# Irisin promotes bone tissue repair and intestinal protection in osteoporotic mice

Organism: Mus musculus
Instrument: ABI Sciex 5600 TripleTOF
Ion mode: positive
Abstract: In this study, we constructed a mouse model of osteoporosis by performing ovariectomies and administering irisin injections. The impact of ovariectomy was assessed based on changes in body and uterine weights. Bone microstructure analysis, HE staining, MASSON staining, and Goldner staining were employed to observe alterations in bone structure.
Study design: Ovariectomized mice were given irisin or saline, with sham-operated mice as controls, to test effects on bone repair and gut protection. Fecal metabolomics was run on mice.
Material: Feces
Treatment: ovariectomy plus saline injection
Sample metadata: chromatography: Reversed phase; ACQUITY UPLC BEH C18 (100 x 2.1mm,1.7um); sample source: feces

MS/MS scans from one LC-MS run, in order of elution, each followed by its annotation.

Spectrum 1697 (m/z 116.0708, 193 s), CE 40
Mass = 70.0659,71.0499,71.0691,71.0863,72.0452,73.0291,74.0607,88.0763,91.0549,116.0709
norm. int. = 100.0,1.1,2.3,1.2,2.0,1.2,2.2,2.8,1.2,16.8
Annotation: C5H9NO2, seen as [M+H]+; assigned to Proline, O=C(O)C1CCCN1. Class: Carboxylic acids and derivatives. (p = 0.91).
Candidates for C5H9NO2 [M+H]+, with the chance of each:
Proline, O=C(O)C1CCCN1 0.91
something else 0.09
Annotated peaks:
m/z 70.0659 C4H8N+ pyrrolinium (proline/pyrrolidine immonium)
m/z 116.0709 precursor

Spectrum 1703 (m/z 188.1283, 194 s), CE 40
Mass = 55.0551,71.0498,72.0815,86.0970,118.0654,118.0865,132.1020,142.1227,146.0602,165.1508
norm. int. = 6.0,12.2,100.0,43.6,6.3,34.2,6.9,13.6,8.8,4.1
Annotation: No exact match. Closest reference: a known compound, CCCC(NC(=O)CC)C(=O)O ([M+H]+ 174.1125), shifted by +14.0157 (+CH2). That gives C9H17NO3 ([M+H]+). Likely change: one more CH2 (methylated form or homolog). The link is tentative.
Annotated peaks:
m/z 55.0551 C4H7+
m/z 71.0498 C4H7O+
m/z 72.0815 C4H10N+
m/z 86.0970 C5H12N+
m/z 118.0865 C5H12NO2+
m/z 132.1020 C6H14NO2+
m/z 142.1227 C8H16NO+

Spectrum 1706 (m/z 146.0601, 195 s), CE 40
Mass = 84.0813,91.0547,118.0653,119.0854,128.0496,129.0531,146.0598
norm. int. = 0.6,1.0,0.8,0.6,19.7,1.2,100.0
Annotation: Composition C9H8NO+; not identified further. Class: Isoquinolines and derivatives. (p = 1.00).
Annotated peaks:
m/z 91.0547 C7H7+
m/z 118.0653 C8H8N+
m/z 128.0496 C9H6N+
m/z 146.0598 precursor

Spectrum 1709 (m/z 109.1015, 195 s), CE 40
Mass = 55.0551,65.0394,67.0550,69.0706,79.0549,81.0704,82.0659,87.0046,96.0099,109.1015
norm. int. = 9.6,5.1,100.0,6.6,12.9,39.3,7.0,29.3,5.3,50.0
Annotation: Composition C8H13+; not identified further. May be an in-source fragment. (p = 1.00).
Annotated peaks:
m/z 55.0551 C4H7+
m/z 65.0394 C5H5+
m/z 67.0550 C5H7+
m/z 69.0706 C5H9+
m/z 79.0549 C6H7+
m/z 81.0704 C6H9+
m/z 109.1015 precursor

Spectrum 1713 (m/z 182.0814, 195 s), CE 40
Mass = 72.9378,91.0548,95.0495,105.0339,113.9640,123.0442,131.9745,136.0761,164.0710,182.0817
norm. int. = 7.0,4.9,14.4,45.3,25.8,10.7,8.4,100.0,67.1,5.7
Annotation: Composition C9H12NO3+; not identified further. (p = 0.99).
Annotated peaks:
m/z 91.0548 C7H7+
m/z 95.0495 C6H7O+
m/z 105.0339 C7H5O+
m/z 123.0442 C7H7O2+
m/z 136.0761 C8H10NO+
m/z 164.0710 C9H10NO2+
m/z 182.0817 precursor

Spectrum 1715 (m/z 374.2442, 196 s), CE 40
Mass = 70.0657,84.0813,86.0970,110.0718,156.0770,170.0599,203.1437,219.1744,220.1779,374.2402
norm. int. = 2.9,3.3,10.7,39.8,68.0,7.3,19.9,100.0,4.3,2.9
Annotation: Likely formula C21H31N3O3 ([M+H]+, ion C21H32N3O3+). Class: Carboxylic acids and derivatives. (p = 0.95).
Candidates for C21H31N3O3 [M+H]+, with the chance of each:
CC(C)(C)c1cc(CNC(Cc2cnc[nH]2)C(=O)O)cc(C(C)(C)C)c1O (in silico) 0.20
something else 0.80
Annotated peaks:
m/z 86.0970 C5H12N+
m/z 110.0718 C5H8N3+
m/z 156.0770 C6H10N3O2+
m/z 170.0599 C11H8NO+
m/z 203.1437 C14H19O+
m/z 219.1744 C15H23O+

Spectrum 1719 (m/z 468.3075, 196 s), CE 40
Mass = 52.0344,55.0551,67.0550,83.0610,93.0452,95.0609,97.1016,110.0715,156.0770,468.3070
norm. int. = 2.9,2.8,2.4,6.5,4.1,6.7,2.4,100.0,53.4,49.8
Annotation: Composition C24H42N3O6+; not identified further. Class: Carboxylic acids and derivatives. (p = 1.00).
Annotated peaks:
m/z 83.0610 C4H7N2+
m/z 93.0452 C5H5N2+
m/z 95.0609 C5H7N2+
m/z 110.0715 C5H8N3+
m/z 156.0770 C6H10N3O2+
m/z 468.3070 precursor

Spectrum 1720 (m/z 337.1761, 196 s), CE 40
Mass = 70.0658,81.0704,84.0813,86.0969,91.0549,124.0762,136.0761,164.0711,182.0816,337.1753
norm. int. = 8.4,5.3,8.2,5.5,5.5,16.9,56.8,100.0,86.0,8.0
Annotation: Composition C17H25N2O5+; not identified further. Another ion of the same compound would help confirm this. (p = 0.91).
Annotated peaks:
m/z 70.0658 C4H8N+
m/z 81.0704 C6H9+
m/z 84.0813 C5H10N+
m/z 86.0969 C5H12N+
m/z 91.0549 C7H7+
m/z 124.0762 C7H10NO+
m/z 136.0761 C8H10NO+
m/z 164.0711 C9H10NO2+
m/z 182.0816 C9H12NO3+
m/z 337.1753 precursor

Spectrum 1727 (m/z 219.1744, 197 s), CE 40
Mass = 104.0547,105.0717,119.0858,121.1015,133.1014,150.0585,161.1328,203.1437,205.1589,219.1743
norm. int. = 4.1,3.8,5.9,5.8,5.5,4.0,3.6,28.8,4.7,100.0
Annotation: Composition C15H23O+; not identified further. Class: Benzene and substituted derivatives. (p = 1.00).
Annotated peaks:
m/z 119.0858 C9H11+
m/z 121.1015 C9H13+
m/z 133.1014 C10H13+
m/z 161.1328 C12H17+
m/z 203.1437 C14H19O+
m/z 205.1589 C14H21O+
m/z 219.1743 precursor

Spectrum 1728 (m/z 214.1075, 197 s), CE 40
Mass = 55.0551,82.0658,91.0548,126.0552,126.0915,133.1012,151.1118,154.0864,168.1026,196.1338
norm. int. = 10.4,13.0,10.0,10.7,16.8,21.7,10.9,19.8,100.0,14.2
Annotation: Likely formula C10H15NO4 ([M+H]+, ion C10H16NO4+). Class: Carboxylic acids and derivatives. (p = 0.91).
Candidates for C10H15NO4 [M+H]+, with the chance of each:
kainic acid, C=C(C)C1CNC(C(=O)O)C1CC(=O)O 0.04
CC1(C)OC(=O)CC2C(C(=O)O)NCC21 0.04
CC(=O)C=CC(=O)NC(C(=O)O)C(C)C (in silico) 0.04
something else 0.88
Annotated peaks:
m/z 55.0551 C4H7+
m/z 82.0658 C5H8N+
m/z 91.0548 C7H7+
m/z 126.0552 C6H8NO2+
m/z 126.0915 C7H12NO+
m/z 154.0864 C8H12NO2+
m/z 168.1026 C9H14NO2+

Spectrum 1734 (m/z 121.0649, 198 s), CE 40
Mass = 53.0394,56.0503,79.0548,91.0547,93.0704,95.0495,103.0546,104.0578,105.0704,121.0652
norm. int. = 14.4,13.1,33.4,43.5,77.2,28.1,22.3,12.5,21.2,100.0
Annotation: Composition C8H9O+; not identified further. (p = 0.99).
Annotated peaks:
m/z 53.0394 C4H5+
m/z 79.0548 C6H7+
m/z 91.0547 C7H7+
m/z 93.0704 C7H9+
m/z 95.0495 C6H7O+
m/z 103.0546 C8H7+
m/z 121.0652 precursor

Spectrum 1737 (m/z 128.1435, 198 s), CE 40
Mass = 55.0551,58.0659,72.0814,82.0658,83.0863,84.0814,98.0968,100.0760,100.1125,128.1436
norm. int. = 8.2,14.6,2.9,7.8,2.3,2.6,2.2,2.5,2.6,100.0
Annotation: Composition C8H18N+; not identified further. (p = 1.00).
Annotated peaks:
m/z 55.0551 C4H7+
m/z 58.0659 C3H8N+
m/z 72.0814 C4H10N+
m/z 83.0863 C6H11+
m/z 84.0814 C5H10N+
m/z 98.0968 C6H12N+
m/z 100.1125 C6H14N+
m/z 128.1436 precursor

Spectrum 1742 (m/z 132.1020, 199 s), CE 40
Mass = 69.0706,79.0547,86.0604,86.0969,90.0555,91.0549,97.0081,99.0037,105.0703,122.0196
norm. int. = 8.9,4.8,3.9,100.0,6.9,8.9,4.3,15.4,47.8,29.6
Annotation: Likely formula C6H13NO2 ([M+H]+, ion C6H14NO2+). Class: Carboxylic acids and derivatives. (p = 0.99).
Candidates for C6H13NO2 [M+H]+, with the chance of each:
Leucine, CC(C)CC(N)C(=O)O 0.15
Isoleucine, CCC(C)C(N)C(=O)O 0.04
Norleucine, CCCCC(N)C(=O)O 0.04
something else 0.77
Annotated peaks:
m/z 69.0706 C5H9+
m/z 79.0547 C6H7+
m/z 86.0969 C5H12N+
m/z 90.0555 C3H8NO2+

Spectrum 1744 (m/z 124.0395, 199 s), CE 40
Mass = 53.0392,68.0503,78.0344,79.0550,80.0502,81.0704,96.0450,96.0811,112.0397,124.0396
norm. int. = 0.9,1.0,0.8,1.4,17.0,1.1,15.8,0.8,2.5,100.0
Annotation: C6H5NO2, seen as [M+H]+. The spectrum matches nicotinic acid, O=C(O)c1cccnc1 (MSI level 2). Could also be Isonicotinic acid (O=C(O)c1ccncc1). Compound class: Pyridines and derivatives.
Annotated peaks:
m/z 53.0392 C4H5+
m/z 68.0503 C4H6N+
m/z 78.0344 C5H4N+
m/z 80.0502 C5H6N+
m/z 96.0450 C5H6NO+
m/z 124.0396 precursor

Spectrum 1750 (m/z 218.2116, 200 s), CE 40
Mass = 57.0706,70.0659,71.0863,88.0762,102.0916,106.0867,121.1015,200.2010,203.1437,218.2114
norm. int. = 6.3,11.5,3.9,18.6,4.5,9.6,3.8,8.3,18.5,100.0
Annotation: Composition C12H28NO2+; not identified further. (p = 1.00).
Annotated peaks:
m/z 57.0706 C4H9+
m/z 71.0863 C5H11+
m/z 200.2010 C12H26NO+
m/z 218.2114 precursor

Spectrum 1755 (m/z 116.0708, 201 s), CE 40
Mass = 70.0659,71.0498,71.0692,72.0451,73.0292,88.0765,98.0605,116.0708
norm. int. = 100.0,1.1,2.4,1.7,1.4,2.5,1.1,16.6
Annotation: Composition C5H10NO2+; not identified further. Class: Carboxylic acids and derivatives. (p = 1.00).
Annotated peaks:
m/z 70.0659 C4H8N+
m/z 116.0708 precursor

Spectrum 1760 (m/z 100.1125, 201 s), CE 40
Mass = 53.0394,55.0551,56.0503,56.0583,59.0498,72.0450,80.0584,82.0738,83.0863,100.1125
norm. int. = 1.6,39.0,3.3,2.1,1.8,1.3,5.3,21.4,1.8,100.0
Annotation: Composition C6H14N+; not identified further. (p = 1.00).
Annotated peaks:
m/z 55.0551 C4H7+
m/z 56.0503 C3H6N+
m/z 83.0863 C6H11+
m/z 100.1125 precursor

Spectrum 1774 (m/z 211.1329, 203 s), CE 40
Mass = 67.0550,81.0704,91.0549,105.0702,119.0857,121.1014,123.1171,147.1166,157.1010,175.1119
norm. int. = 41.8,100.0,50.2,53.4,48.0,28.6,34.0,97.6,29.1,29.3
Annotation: Composition C12H19O3+; not identified further. May be an in-source fragment. (p = 1.00).
Annotated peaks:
m/z 67.0550 C5H7+
m/z 81.0704 C6H9+
m/z 91.0549 C7H7+
m/z 105.0702 C8H9+
m/z 119.0857 C9H11+
m/z 121.1014 C9H13+
m/z 123.1171 C9H15+
m/z 147.1166 C11H15+
m/z 157.1010 C12H13+
m/z 175.1119 C12H15O+

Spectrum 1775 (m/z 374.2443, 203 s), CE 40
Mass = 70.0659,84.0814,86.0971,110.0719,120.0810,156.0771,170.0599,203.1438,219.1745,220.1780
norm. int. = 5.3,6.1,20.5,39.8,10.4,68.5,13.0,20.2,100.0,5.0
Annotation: Likely formula C21H31N3O3 ([M+H]+, ion C21H32N3O3+). Class: Carboxylic acids and derivatives. (p = 0.93).
Candidates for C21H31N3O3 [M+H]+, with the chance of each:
CC(C)(C)c1cc(CNC(Cc2cnc[nH]2)C(=O)O)cc(C(C)(C)C)c1O (in silico) 0.20
something else 0.80
Annotated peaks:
m/z 70.0659 C4H8N+
m/z 84.0814 C5H10N+
m/z 86.0971 C5H12N+
m/z 110.0719 C5H8N3+
m/z 120.0810 C8H10N+
m/z 156.0771 C6H10N3O2+
m/z 170.0599 C11H8NO+
m/z 203.1438 C14H19O+
m/z 219.1745 C15H23O+

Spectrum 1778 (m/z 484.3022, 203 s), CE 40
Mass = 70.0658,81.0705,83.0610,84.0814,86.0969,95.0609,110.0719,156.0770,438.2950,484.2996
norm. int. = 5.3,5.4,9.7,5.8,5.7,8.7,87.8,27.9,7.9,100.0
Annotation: No confident match or formula.

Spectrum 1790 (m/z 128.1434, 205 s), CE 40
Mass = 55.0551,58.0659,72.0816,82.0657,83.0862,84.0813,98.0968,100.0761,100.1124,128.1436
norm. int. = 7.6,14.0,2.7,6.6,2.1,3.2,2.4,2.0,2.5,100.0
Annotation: Composition C8H18N+; not identified further. (p = 1.00).
Annotated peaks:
m/z 55.0551 C4H7+
m/z 58.0659 C3H8N+
m/z 72.0816 C4H10N+
m/z 83.0862 C6H11+
m/z 84.0813 C5H10N+
m/z 98.0968 C6H12N+
m/z 100.1124 C6H14N+
m/z 128.1436 precursor

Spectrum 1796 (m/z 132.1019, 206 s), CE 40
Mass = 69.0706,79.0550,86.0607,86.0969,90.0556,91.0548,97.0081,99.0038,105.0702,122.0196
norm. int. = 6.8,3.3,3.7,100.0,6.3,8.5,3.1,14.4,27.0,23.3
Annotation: Likely formula C6H13NO2 ([M+H]+, ion C6H14NO2+). Class: Carboxylic acids and derivatives. (p = 0.99).
Candidates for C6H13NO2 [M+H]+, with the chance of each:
Leucine, CC(C)CC(N)C(=O)O 0.15
Isoleucine, CCC(C)C(N)C(=O)O 0.04
Norleucine, CCCCC(N)C(=O)O 0.04
something else 0.77
Annotated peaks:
m/z 69.0706 C5H9+
m/z 86.0969 C5H12N+
m/z 90.0556 C3H8NO2+

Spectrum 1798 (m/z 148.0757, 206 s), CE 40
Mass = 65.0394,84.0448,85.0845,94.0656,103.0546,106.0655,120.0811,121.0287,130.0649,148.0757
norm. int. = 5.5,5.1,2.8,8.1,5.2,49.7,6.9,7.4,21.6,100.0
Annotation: Composition C9H10NO+; not identified further. Class: Quinolines and derivatives. (p = 1.00).
Annotated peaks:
m/z 65.0394 C5H5+
m/z 84.0448 C4H6NO+
m/z 94.0656 C6H8N+
m/z 103.0546 C8H7+
m/z 106.0655 C7H8N+
m/z 120.0811 C8H10N+
m/z 130.0649 C9H8N+
m/z 148.0757 precursor

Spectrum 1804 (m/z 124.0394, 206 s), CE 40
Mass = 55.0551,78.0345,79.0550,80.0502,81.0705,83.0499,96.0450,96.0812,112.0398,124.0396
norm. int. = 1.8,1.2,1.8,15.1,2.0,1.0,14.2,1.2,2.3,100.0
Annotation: Tentative: nicotinic acid (C6H5NO2, [M+H]+), O=C(O)c1cccnc1, or a close isomer. Alternative with the same formula: Isonicotinic acid (O=C(O)c1ccncc1). Belongs to Organoheterocyclic compounds / Pyridines and derivatives.
Annotated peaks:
m/z 78.0345 C5H4N+
m/z 80.0502 C5H6N+
m/z 96.0450 C5H6NO+
m/z 124.0396 precursor

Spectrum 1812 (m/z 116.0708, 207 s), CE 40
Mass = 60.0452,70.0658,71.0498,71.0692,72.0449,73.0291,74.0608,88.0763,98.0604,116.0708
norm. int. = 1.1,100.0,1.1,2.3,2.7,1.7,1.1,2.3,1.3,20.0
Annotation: Composition C5H10NO2+; not identified further. Class: Carboxylic acids and derivatives. May be an in-source fragment. (p = 1.00).
Annotated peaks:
m/z 70.0658 C4H8N+
m/z 116.0708 precursor

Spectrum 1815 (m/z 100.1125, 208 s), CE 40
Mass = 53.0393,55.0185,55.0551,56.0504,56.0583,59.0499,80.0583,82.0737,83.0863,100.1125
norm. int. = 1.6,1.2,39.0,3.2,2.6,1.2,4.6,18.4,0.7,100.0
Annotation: Composition C6H14N+; not identified further. (p = 1.00).
Annotated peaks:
m/z 53.0393 C4H5+
m/z 55.0551 C4H7+
m/z 56.0504 C3H6N+
m/z 100.1125 precursor

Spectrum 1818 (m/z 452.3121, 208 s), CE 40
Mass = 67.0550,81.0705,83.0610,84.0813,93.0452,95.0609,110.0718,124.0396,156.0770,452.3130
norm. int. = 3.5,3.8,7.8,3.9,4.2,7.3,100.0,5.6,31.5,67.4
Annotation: Composition C24H42N3O5+; not identified further. Class: Carboxylic acids and derivatives. (p = 1.00).
Annotated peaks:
m/z 83.0610 C4H7N2+
m/z 93.0452 C5H5N2+
m/z 95.0609 C5H7N2+
m/z 110.0718 C5H8N3+
m/z 124.0396 C6H6NO2+
m/z 156.0770 C6H10N3O2+
m/z 452.3130 precursor

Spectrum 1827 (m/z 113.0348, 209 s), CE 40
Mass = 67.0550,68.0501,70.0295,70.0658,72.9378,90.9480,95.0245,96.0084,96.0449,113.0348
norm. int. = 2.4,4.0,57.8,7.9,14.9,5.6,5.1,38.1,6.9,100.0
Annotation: Uracil, C4H4N2O2, [M+H]+, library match (level 2). SMILES O=c1cc[nH]c(=O)[nH]1. Belongs to Organoheterocyclic compounds > Diazines.
Annotated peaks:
m/z 70.0295 C3H4NO+
m/z 95.0245 C4H3N2O+
m/z 96.0084 C4H2NO2+
m/z 113.0348 precursor

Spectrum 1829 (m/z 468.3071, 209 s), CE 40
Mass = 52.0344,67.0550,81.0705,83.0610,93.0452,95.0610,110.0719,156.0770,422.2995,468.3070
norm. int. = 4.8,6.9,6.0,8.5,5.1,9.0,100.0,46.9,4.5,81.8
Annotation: Tentative composition C24H42N3O6+. Class: Carboxylic acids and derivatives. (p = 0.76).
Annotated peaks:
m/z 67.0550 C5H7+
m/z 81.0705 C6H9+
m/z 83.0610 C4H7N2+
m/z 93.0452 C5H5N2+
m/z 95.0610 C5H7N2+
m/z 110.0719 C5H8N3+
m/z 156.0770 C6H10N3O2+
m/z 468.3070 precursor

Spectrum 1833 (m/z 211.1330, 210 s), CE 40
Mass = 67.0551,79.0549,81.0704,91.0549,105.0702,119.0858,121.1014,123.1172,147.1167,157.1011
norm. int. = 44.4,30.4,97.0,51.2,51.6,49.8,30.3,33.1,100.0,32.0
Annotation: Composition C12H19O3+; not identified further. (p = 1.00).
Annotated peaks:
m/z 67.0551 C5H7+
m/z 79.0549 C6H7+
m/z 81.0704 C6H9+
m/z 91.0549 C7H7+
m/z 105.0702 C8H9+
m/z 119.0858 C9H11+
m/z 121.1014 C9H13+
m/z 123.1172 C9H15+
m/z 147.1167 C11H15+
m/z 157.1011 C12H13+

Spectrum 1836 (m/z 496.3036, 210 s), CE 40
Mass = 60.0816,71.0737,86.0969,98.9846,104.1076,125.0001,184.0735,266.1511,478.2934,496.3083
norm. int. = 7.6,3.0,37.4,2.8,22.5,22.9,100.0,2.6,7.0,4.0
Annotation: [M+H]+ of PC 15:0, C23H46NO8P. (p = 0.95).
Annotated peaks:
m/z 60.0816 C3H10N+
m/z 86.0969 C5H12N+
m/z 104.1076 C5H14NO+
m/z 125.0001 C2H6O4P+
m/z 184.0735 C5H15NO4P+
m/z 478.2934 C23H45NO7P+
m/z 496.3083 precursor

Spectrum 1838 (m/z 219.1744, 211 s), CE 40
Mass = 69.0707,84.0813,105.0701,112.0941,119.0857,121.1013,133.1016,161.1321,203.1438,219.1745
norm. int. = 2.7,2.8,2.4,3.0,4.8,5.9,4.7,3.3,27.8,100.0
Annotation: Composition C15H23O+; not identified further. Class: Benzene and substituted derivatives. (p = 1.00).
Annotated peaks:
m/z 69.0707 C5H9+
m/z 105.0701 C8H9+
m/z 119.0857 C9H11+
m/z 121.1013 C9H13+
m/z 133.1016 C10H13+
m/z 161.1321 C12H17+
m/z 203.1438 C14H19O+
m/z 219.1745 precursor

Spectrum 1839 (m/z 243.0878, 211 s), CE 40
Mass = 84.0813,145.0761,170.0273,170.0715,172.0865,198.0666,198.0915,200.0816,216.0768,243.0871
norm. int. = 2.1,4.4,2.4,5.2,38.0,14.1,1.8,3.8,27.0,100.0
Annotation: Putatively lumichrome (C12H10N4O2, [M+H]+): Cc1cc2nc3[nH]c(=O)[nH]c(=O)c3nc2cc1C. Compound class: Organoheterocyclic compounds > Pteridines and derivatives.
Annotated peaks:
m/z 145.0761 C9H9N2+
m/z 170.0715 C10H8N3+
m/z 198.0666 C11H8N3O+
m/z 200.0816 C11H10N3O+
m/z 216.0768 C11H10N3O2+
m/z 243.0871 precursor

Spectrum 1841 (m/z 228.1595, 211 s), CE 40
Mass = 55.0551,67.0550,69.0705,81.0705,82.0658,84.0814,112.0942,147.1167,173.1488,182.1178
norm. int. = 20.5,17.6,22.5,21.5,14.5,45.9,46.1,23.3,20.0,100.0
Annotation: Composition C12H22NO3+; not identified further. (p = 0.95).
Annotated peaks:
m/z 55.0551 C4H7+
m/z 67.0550 C5H7+
m/z 69.0705 C5H9+
m/z 81.0705 C6H9+
m/z 82.0658 C5H8N+
m/z 84.0814 C5H10N+
m/z 147.1167 C11H15+
m/z 182.1178 C10H16NO2+

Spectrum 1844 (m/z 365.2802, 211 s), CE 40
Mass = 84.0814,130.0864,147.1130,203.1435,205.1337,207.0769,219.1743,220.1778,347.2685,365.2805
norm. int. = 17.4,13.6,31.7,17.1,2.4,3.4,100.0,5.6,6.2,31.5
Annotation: Likely formula C21H36N2O3 ([M+H]+, ion C21H37N2O3+). Class: Carboxylic acids and derivatives. (p = 0.94).
Candidates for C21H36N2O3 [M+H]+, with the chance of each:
CC(C)(C)c1cc(CNCCCCC(N)C(=O)O)cc(C(C)(C)C)c1O (in silico) 0.08
CC(C)(C)c1cc(CNC(CCCCN)C(=O)O)cc(C(C)(C)C)c1O (in silico) 0.06
something else 0.86
Annotated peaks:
m/z 84.0814 C5H10N+
m/z 130.0864 C6H12NO2+
m/z 147.1130 C6H15N2O2+
m/z 203.1435 C14H19O+
m/z 219.1743 C15H23O+
m/z 365.2805 precursor

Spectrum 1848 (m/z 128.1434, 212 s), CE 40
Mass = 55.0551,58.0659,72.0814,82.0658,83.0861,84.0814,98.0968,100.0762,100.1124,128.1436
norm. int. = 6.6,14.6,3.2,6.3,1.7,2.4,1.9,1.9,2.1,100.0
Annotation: Composition C8H18N+; not identified further. (p = 1.00).
Annotated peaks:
m/z 55.0551 C4H7+
m/z 58.0659 C3H8N+
m/z 72.0814 C4H10N+
m/z 83.0861 C6H11+
m/z 84.0814 C5H10N+
m/z 98.0968 C6H12N+
m/z 100.1124 C6H14N+
m/z 128.1436 precursor

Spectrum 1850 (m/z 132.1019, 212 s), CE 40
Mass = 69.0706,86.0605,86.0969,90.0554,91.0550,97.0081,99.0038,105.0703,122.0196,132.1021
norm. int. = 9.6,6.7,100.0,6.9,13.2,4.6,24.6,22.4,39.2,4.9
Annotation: Likely formula C6H13NO2 ([M+H]+, ion C6H14NO2+). Class: Carboxylic acids and derivatives. (p = 0.97).
Candidates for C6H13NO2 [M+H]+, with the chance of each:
Leucine, CC(C)CC(N)C(=O)O 0.15
Isoleucine, CCC(C)C(N)C(=O)O 0.04
Norleucine, CCCCC(N)C(=O)O 0.04
something else 0.77
Annotated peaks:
m/z 69.0706 C5H9+
m/z 86.0605 C4H8NO+
m/z 86.0969 C5H12N+
m/z 90.0554 C3H8NO2+
m/z 132.1021 precursor

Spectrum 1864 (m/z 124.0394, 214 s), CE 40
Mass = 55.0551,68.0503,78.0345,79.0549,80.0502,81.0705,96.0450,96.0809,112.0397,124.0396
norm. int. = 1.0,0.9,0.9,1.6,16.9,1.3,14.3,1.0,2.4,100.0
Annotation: [M+H]+ of nicotinic acid (C6H5NO2); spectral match. O=C(O)c1cccnc1 Alternative with the same formula: Isonicotinic acid (O=C(O)c1ccncc1). Compound class: Organoheterocyclic compounds > Pyridines and derivatives.
Annotated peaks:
m/z 68.0503 C4H6N+
m/z 78.0345 C5H4N+
m/z 80.0502 C5H6N+
m/z 96.0450 C5H6NO+
m/z 124.0396 precursor
